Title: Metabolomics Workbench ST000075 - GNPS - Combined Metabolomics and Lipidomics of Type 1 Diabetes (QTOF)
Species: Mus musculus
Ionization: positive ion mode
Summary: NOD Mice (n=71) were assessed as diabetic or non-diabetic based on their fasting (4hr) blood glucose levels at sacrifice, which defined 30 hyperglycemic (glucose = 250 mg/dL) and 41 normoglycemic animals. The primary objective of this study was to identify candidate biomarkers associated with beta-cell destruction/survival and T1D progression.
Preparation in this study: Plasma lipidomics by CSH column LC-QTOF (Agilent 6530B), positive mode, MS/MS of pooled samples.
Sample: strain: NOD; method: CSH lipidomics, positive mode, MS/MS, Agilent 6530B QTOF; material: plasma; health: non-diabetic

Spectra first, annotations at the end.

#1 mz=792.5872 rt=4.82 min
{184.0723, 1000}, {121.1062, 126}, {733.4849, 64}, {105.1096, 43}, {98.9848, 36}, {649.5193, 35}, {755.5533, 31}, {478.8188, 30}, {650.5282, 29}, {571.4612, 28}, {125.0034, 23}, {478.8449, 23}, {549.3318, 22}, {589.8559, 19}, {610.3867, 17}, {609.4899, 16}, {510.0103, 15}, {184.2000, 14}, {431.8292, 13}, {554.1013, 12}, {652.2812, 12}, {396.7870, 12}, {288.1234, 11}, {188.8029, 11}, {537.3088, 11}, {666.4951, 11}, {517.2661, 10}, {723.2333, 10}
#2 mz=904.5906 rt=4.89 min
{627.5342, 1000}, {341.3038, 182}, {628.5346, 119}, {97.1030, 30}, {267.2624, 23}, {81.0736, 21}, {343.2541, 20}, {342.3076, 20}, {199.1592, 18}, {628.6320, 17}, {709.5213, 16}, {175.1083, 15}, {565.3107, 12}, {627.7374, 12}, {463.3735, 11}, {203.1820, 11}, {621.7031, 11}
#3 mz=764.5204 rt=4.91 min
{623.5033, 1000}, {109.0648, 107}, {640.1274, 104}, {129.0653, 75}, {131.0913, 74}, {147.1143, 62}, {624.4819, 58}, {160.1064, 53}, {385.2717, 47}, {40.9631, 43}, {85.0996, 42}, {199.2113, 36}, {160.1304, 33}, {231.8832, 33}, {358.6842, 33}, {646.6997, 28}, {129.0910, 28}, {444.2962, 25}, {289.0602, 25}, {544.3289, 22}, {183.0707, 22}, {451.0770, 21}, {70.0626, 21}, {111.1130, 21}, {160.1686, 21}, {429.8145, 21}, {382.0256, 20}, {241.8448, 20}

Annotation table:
1 (792.5872): ether phosphatidylcholine; PC O-38:6; C46H82NO7P; [M+H]+. Only the total of carbons and double bonds is known.
Assigned peaks: 184.0723: C5H15NO4P+
2 (904.5906): PI 38:4, C47H83O13P, [M+NH4]+; phosphatidylinositol by its class-specific fragments. Only the total of carbons and double bonds is known.
Assigned peaks: 341.3038: C21H41O3+; 627.5342: C41H71O4+
3 (764.5204): Lipid: PE 38:6 (C43H74NO8P, [M+H]+). Only the total of carbons and double bonds is known.
Assigned peaks: 109.0648: C7H9O+; 623.5033: C41H67O4+
